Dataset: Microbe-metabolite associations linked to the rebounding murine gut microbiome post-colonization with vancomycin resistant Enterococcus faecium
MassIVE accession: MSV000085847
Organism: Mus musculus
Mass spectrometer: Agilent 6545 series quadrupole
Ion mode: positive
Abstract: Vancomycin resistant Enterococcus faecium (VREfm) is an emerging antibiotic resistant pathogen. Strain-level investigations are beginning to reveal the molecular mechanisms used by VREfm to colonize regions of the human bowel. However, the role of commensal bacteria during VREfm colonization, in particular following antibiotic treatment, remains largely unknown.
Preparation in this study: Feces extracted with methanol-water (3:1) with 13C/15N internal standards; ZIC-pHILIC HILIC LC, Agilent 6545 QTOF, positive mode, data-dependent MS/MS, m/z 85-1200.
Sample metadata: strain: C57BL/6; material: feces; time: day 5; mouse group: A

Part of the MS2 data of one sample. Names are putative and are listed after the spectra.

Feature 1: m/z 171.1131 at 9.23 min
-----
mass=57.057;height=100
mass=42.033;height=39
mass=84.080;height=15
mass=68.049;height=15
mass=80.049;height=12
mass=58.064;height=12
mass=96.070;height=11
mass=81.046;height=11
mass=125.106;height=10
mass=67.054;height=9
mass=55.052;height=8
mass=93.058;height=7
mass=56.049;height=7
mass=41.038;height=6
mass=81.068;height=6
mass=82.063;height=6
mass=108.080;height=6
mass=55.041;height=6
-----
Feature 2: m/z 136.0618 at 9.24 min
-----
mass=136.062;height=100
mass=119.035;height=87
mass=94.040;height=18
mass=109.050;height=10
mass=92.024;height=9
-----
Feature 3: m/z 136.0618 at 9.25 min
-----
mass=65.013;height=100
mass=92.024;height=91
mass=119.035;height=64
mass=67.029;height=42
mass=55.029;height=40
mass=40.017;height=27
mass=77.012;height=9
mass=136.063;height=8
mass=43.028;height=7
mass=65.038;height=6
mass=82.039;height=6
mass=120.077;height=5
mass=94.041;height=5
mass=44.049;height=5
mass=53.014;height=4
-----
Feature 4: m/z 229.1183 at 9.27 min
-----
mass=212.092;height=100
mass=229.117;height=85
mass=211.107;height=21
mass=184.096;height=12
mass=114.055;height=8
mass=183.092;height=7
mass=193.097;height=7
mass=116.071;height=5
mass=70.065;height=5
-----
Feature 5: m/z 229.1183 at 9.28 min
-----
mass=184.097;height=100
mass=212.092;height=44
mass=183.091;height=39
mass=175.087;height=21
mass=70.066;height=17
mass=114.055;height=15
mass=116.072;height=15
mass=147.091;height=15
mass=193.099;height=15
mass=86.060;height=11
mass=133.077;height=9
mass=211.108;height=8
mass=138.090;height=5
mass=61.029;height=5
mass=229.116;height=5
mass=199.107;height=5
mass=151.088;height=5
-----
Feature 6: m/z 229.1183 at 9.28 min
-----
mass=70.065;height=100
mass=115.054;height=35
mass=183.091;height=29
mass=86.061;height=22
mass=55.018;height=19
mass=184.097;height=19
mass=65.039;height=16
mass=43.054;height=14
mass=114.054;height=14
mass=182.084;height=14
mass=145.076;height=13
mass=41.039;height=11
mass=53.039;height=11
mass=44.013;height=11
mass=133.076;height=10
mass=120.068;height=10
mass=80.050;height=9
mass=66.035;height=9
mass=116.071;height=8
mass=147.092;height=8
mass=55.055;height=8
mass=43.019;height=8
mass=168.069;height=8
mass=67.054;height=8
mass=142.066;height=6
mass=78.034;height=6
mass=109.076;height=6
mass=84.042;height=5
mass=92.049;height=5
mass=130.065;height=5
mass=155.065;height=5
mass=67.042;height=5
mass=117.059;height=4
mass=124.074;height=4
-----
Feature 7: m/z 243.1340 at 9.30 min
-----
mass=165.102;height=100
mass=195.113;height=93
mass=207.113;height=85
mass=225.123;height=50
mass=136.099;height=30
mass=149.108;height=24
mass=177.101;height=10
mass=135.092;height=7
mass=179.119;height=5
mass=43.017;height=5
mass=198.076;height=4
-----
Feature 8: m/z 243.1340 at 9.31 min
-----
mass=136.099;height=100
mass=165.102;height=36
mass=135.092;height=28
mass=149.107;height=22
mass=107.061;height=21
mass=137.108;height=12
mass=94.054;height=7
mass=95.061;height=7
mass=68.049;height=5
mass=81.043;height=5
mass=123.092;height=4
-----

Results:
1 (171.1131): C8H15N2O2+; most likely C8H14N2O2 as [M+H]+. No structure assigned. Estimated probability 0.94.
Peaks:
- 125.106 C7H13N2+ loss of CH2O2
- 108.080 C7H10N+ loss of CH5NO2
- 84.080 C5H10N+ loss of C3H5NO2
- 80.049 C5H6N+ loss of C3H9NO2
- 68.049 C4H6N+
- 67.054 C5H7+
- 58.064 C3H8N+
- 56.049 C3H6N+
- 42.033 C2H4N+
- 41.038 C3H5+
2 (136.0618): [M+H]+ of Adenine (C5H5N5); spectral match. Nc1ncnc2[nH]cnc12. Belongs to Organoheterocyclic compounds / Imidazopyrimidines.
Peaks:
- 136.062 C5H6N5+ (precursor)
- 119.035 C5H3N4+ loss of NH3
- 109.050 C4H5N4+ loss of HCN
- 94.040 C4H4N3+ loss of CH2N2
- 92.024 C4H2N3+ loss of CH4N2
3 (136.0618): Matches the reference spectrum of Adenine. Formula C5H5N5, ion [M+H]+, structure Nc1ncnc2[nH]cnc12.
Peaks:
- 119.035 C5H3N4+ loss of NH3
- 92.024 C4H2N3+ loss of CH4N2
- 82.039 C3H4N3+ loss of C2H2N2
- 67.029 C3H3N2+ loss of C2H3N3
- 65.013 C3HN2+ loss of C2H5N3
- 55.029 C2H3N2+ loss of C3H3N3
- 53.014 C2HN2+ loss of C3H5N3
- 40.017 C2H2N+ loss of C3H4N4
4 (229.1183): C10H17N2O4+; most likely C10H16N2O4 as [M+H]+. No structure assigned. Class: Carboxylic acids and derivatives. Estimated probability 0.83.
Peaks:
- 229.117 C10H17N2O4+ (precursor)
- 212.092 C10H14NO4+ loss of NH3
- 211.107 C10H15N2O3+ loss of H2O
- 193.097 C10H13N2O2+ loss of 2 H2O
- 184.096 C9H14NO3+ loss of CH3NO
- 116.071 C5H10NO2+
- 114.055 C5H8NO2+
- 70.065 C4H8N+
Structure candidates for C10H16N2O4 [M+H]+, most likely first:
- 0.13 NC(=O)CCCC(=O)N1CCCC1C(=O)O (in silico)
- 0.03 CC(CC(N)=O)C(=O)N1CCCC1C(=O)O
- 0.84 none of these
5 (229.1183): C10H17N2O4+; most likely C10H16N2O4 as [M+H]+. No structure assigned. Class: Carboxylic acids and derivatives.
Peaks:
- 229.116 C10H17N2O4+ (precursor)
- 212.092 C10H14NO4+ loss of NH3
- 211.108 C10H15N2O3+ loss of H2O
- 199.107 C9H15N2O3+ loss of CH2O
- 184.097 C9H14NO3+ loss of CH3NO
- 175.087 C10H11N2O+ loss of 3 H2O
- 147.091 C9H11N2+ loss of CH6O4
- 133.077 C8H9N2+ loss of C2H8O4
- 114.055 C5H8NO2+
- 86.060 C4H8NO+
- 70.066 C4H8N+
- 61.029 C2H5O2+
Structure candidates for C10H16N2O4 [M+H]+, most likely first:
- 0.19 NC(=O)CCCC(=O)N1CCCC1C(=O)O (in silico)
- 0.07 CC(CC(N)=O)C(=O)N1CCCC1C(=O)O
- 0.74 none of these
6 (229.1183): C10H17N2O4+; most likely C10H16N2O4 as [M+H]+. No structure assigned. Class: Carboxylic acids and derivatives. Estimated probability 0.95.
Peaks:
- 184.097 C9H14NO3+ loss of CH3NO
- 147.092 C9H11N2+ loss of CH6O4
- 145.076 C9H9N2+ loss of CH8O4
- 133.076 C8H9N2+ loss of C2H8O4
- 130.065 C9H8N+ loss of CH9NO4
- 116.071 C5H10NO2+
- 115.054 C9H7+
- 114.054 C5H8NO2+
- 109.076 C6H9N2+
- 92.049 C6H6N+
- 86.061 C4H8NO+
- 80.050 C5H6N+
- 78.034 C5H4N+
- 70.065 C4H8N+
- 67.054 C5H7+
- 65.039 C5H5+
- 55.055 C4H7+
- 55.018 C3H3O+
- 53.039 C4H5+
- 44.013 CH2NO+
- 43.054 C3H7+
- 43.019 C2H3O+
- 41.039 C3H5+
Structure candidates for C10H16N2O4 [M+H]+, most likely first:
- 0.17 NC(=O)CCCC(=O)N1CCCC1C(=O)O (in silico)
- 0.83 none of these
7 (243.1340): C11H19N2O4+; most likely C11H18N2O4 as [M+H]+. No structure assigned. Estimated probability 0.96.
Peaks:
- 225.123 C11H17N2O3+ loss of H2O
- 207.113 C11H15N2O2+ loss of 2 H2O
- 198.076 C9H12NO4+ loss of C2H7N
- 195.113 C10H15N2O2+ loss of CH4O2
- 177.101 C10H13N2O+ loss of CH6O3
- 165.102 C9H13N2O+ loss of C2H6O3
- 136.099 C8H12N2+•
- 43.017 C2H3O+
Structure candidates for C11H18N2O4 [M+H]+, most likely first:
- 0.17 Cc1nc(C)c(C(O)C(O)C(O)CO)nc1C (in silico)
- 0.04 Cc1c(CO)c(CO)c(CO)c(N)c1NCO
- 0.79 none of these
8 (243.1340): C11H19N2O4+; most likely C11H18N2O4 as [M+H]+. No structure assigned.
Peaks:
- 165.102 C9H13N2O+ loss of C2H6O3
- 149.107 C9H13N2+ loss of C2H6O4
- 137.108 C8H13N2+
- 136.099 C8H12N2+•
- 135.092 C8H11N2+
- 123.092 C7H11N2+
- 68.049 C4H6N+
Structure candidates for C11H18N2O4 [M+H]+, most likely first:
- 0.19 OCC(O)C(O)C(O)c1cn2c(n1)CCCC2 (in silico)
- 0.05 CCCc1cn2c(n1)C(O)C(O)C(O)C2CO
- 0.76 none of these
